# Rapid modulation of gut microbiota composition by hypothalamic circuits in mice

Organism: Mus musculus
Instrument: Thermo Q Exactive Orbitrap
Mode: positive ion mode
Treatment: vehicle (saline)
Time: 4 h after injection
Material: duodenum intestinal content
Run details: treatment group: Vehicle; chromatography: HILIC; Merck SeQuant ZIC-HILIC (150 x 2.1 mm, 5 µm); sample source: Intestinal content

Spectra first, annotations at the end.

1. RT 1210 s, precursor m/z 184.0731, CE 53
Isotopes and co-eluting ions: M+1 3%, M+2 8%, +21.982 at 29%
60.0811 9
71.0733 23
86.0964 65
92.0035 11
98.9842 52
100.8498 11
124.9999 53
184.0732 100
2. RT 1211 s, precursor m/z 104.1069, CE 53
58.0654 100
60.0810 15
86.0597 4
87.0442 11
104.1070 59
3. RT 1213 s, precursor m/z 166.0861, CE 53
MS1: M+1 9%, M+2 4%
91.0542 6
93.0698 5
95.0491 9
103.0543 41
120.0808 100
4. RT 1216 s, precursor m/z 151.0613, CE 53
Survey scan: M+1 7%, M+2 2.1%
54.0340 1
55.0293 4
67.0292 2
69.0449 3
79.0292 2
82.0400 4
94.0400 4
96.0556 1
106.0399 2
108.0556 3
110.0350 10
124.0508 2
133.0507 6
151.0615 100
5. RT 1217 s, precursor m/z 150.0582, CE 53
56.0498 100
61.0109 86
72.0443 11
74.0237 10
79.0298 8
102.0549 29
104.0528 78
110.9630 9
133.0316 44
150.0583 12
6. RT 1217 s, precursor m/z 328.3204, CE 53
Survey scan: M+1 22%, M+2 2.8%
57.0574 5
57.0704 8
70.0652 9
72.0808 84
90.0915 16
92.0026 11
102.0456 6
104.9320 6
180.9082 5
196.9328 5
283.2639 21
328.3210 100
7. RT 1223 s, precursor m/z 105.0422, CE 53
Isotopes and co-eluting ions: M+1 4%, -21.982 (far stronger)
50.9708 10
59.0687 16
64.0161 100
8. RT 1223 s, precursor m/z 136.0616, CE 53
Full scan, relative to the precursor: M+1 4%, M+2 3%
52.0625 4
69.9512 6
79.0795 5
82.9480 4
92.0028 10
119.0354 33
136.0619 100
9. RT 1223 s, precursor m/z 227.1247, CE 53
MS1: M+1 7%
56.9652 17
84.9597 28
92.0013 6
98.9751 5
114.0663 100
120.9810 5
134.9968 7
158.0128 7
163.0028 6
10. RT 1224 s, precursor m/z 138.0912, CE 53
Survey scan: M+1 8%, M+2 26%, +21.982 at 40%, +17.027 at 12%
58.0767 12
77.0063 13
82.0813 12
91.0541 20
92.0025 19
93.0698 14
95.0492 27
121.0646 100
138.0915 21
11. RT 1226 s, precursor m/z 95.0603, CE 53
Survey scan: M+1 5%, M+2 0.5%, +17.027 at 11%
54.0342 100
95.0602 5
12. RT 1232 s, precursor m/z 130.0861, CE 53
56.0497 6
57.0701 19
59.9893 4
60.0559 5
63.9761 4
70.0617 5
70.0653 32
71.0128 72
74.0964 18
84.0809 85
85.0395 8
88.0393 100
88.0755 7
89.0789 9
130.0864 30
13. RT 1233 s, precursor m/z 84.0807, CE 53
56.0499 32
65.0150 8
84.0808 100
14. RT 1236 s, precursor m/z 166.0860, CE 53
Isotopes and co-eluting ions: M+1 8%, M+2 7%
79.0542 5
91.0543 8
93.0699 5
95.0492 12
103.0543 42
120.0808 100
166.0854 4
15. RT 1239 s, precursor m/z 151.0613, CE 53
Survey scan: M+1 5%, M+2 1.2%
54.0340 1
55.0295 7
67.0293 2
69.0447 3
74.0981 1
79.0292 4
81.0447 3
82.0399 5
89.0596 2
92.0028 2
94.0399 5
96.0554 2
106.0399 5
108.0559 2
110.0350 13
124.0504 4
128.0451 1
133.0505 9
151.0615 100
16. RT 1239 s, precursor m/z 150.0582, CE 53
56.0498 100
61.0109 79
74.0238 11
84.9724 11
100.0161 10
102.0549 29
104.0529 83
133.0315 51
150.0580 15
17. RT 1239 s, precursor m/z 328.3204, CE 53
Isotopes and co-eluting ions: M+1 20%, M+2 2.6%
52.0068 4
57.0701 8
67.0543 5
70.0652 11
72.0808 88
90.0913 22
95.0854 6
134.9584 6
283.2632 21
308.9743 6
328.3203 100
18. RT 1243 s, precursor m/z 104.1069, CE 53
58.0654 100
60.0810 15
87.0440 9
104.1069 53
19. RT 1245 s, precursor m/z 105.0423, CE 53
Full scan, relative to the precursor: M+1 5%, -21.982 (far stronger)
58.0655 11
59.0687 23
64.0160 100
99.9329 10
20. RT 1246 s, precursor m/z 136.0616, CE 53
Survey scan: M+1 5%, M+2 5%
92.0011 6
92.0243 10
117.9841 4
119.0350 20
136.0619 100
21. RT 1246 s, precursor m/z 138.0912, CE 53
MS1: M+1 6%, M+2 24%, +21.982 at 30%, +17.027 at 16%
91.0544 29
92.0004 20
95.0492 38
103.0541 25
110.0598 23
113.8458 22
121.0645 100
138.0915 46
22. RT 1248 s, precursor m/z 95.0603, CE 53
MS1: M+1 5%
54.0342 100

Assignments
1 (184.0731): [M]+ of C5H15NO4P: Phosphocholine, C[N+](C)(C)CCOP(=O)([O-])O. Estimated probability 0.95.
Chance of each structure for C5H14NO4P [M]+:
Phosphocholine, C[N+](C)(C)CCOP(=O)([O-])O: 95%
none of these: 5%
Peaks:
60.0811 C3H10N+ protonated trimethylamine
86.0964 C5H12N+
98.9842 H4O4P+
124.9999 C2H6O4P+
184.0732 C5H15NO4P+ precursor
2 (104.1069): Composition C5H14NO+; not identified further. Class: Organonitrogen compounds.
Peaks:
58.0654 C3H8N+
60.0810 C3H10N+
104.1070 C5H14NO+ precursor
3 (166.0861): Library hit: Phenylalanine; C9H11NO2; [M+H]+; NC(Cc1ccccc1)C(=O)O. Belongs to Organic acids and derivatives > Carboxylic acids and derivatives.
Peaks:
91.0542 C7H7+ benzyl/tropylium
93.0698 C7H9+ (piece *Cc1ccccc1)
95.0491 C6H7O+
103.0543 C8H7+
120.0808 C8H10N+ phenylalanine immonium
4 (151.0613): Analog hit: Hypoxanthine | O=c1[nH]cnc2[nH]cnc12 | [M+H]+ | delta +14.0157 | +CH2. That gives C6H6N4O ([M+H]+). Most simply one more CH2 (methylated form or homolog), position undetermined. The link is tentative.
Peaks:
54.0340 C3H4N+
55.0293 C2H3N2+
67.0292 C3H3N2+
69.0449 C3H5N2+
79.0292 C4H3N2+
82.0400 C3H4N3+
94.0400 C4H4N3+
96.0556 C4H6N3+
106.0399 C5H4N3+
108.0556 C5H6N3+
110.0350 C4H4N3O+
124.0508 C5H6N3O+
133.0507 C6H5N4+
151.0615 C6H7N4O+ precursor
5 (150.0582): [M+H]+ of Methionine (C5H11NO2S); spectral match. CSCCC(N)C(=O)O. Class: Organic acids and derivatives > Carboxylic acids and derivatives.
Peaks:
56.0498 C3H6N+
61.0109 C2H5S+
102.0549 C4H8NO2+
104.0528 C4H10NS+
133.0316 C5H9O2S+
150.0583 C5H12NO2S+ precursor
6 (328.3204): C20H42NO2+; most likely C20H41NO2 as [M+H]+. No structure assigned. Class: Fatty Acyls. Estimated probability 0.97.
Chance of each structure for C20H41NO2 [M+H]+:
2-(dimethylamino)ethyl hexadecanoate, CCCCCCCCCCCCCCCC(=O)OCCN(C)C: 16%
1-(dimethylamino)ethyl hexadecanoate, CCCCCCCCCCCCCCCC(=O)OC(C)N(C)C: 9%
none of these: 75%
Peaks:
57.0704 C4H9+
70.0652 C4H8N+
72.0808 C4H10N+
90.0915 C4H12NO+
283.2639 C18H35O2+
328.3210 C20H42NO2+ precursor
7 (105.0422): Composition C4H6N2Na+; not identified further. This ion alone may not settle the call. Estimated probability 0.96.
Peaks:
64.0161 C2H3NNa+
8 (136.0616): Composition C5H6N5+; not identified further.
Peaks:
119.0354 C5H3N4+
136.0619 C5H6N5+ precursor
9 (227.1247): Composition C8H15N6O2+; not identified further. Estimated probability 0.98.
Peaks:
114.0663 C4H8N3O+
10 (138.0912): Composition C8H12NO+; not identified further. Class: Benzene and substituted derivatives. Estimated probability 1.00.
Peaks:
91.0541 C7H7+
93.0698 C7H9+
95.0492 C6H7O+
121.0646 C8H9O+
138.0915 C8H12NO+ precursor
11 (95.0603): Composition C5H7N2+; not identified further. Estimated probability 1.00.
Peaks:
54.0342 C3H4N+
95.0602 C5H7N2+ precursor
12 (130.0861): C6H12NO2+; most likely C6H11NO2 as [M+H]+. No structure assigned. Class: Carboxylic acids and derivatives. Estimated probability 0.96.
Chance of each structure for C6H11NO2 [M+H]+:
Pipecolic acid, O=C(O)C1CCCCN1: 33%
2-iminohexanoic acid, CCCCC(=N)C(=O)O: 4%
none of these: 63%
Peaks:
56.0497 C3H6N+
57.0701 C4H9+
70.0653 C4H8N+
71.0128 C3H3O2+
74.0964 C4H12N+
84.0809 C5H10N+
88.0393 C3H6NO2+
88.0755 C4H10NO+
130.0864 C6H12NO2+ precursor
13 (84.0807): Composition C5H10N+; not identified further. Estimated probability 1.00.
Peaks:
56.0499 C3H6N+
84.0808 C5H10N+ precursor
14 (166.0860): Level 2: Phenylalanine | C9H11NO2 | [M+H]+ | NC(Cc1ccccc1)C(=O)O Regioisomers cannot be ruled out by MS2. Compound class: Organic acids and derivatives > Carboxylic acids and derivatives.
Peaks:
79.0542 C6H7+ (piece *c1ccccc1)
91.0543 C7H7+ benzyl/tropylium
93.0699 C7H9+ (piece *Cc1ccccc1)
95.0492 C6H7O+
103.0543 C8H7+
120.0808 C8H10N+ phenylalanine immonium
166.0854 C9H12NO2+ precursor
15 (151.0613): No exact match. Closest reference: Hypoxanthine, O=c1[nH]cnc2[nH]cnc12 ([M+H]+ 137.0458), shifted by +14.0157 (+CH2). Formula C6H6N4O, [M+H]+. The formula is firmer than the structure.
Peaks:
54.0340 C3H4N+
55.0295 C2H3N2+
67.0293 C3H3N2+
69.0447 C3H5N2+
79.0292 C4H3N2+
81.0447 C4H5N2+
82.0399 C3H4N3+
94.0399 C4H4N3+
96.0554 C4H6N3+
106.0399 C5H4N3+
108.0559 C5H6N3+
110.0350 C4H4N3O+
124.0504 C5H6N3O+
133.0505 C6H5N4+
151.0615 C6H7N4O+ precursor
16 (150.0582): C5H11NO2S, seen as [M+H]+. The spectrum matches Methionine, CSCCC(N)C(=O)O (MSI level 2). Belongs to Organic acids and derivatives / Carboxylic acids and derivatives.
Peaks:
56.0498 C3H6N+
61.0109 C2H5S+
102.0549 C4H8NO2+
104.0529 C4H10NS+
133.0315 C5H9O2S+
150.0580 C5H12NO2S+ precursor
17 (328.3204): C20H42NO2+; most likely C20H41NO2 as [M+H]+. No structure assigned. Class: Fatty Acyls.
Chance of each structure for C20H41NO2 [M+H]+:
2-(dimethylamino)ethyl hexadecanoate, CCCCCCCCCCCCCCCC(=O)OCCN(C)C: 16%
1-(dimethylamino)ethyl hexadecanoate, CCCCCCCCCCCCCCCC(=O)OC(C)N(C)C: 9%
none of these: 75%
Peaks:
57.0701 C4H9+
67.0543 C5H7+
70.0652 C4H8N+
72.0808 C4H10N+
90.0913 C4H12NO+
95.0854 C7H11+
283.2632 C18H35O2+
328.3203 C20H42NO2+ precursor
18 (104.1069): Composition C5H14NO+; not identified further. Class: Organonitrogen compounds. Estimated probability 1.00.
Peaks:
58.0654 C3H8N+
60.0810 C3H10N+
104.1069 C5H14NO+ precursor
19 (105.0423): Composition C4H6N2Na+; not identified further. This ion alone may not settle the call. Estimated probability 0.98.
Peaks:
64.0160 C2H3NNa+
20 (136.0616): Composition C5H6N5+; not identified further. Class: Imidazopyrimidines. Estimated probability 1.00.
Peaks:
92.0243 C4H2N3+
119.0350 C5H3N4+
136.0619 C5H6N5+ precursor
21 (138.0912): Composition C8H12NO+; not identified further. Class: Benzene and substituted derivatives.
Peaks:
91.0544 C7H7+
95.0492 C6H7O+
103.0541 C8H7+
110.0598 C6H8NO+
121.0645 C8H9O+
138.0915 C8H12NO+ precursor
22 (95.0603): Composition C5H7N2+; not identified further. Estimated probability 1.00.
Peaks:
54.0342 C3H4N+
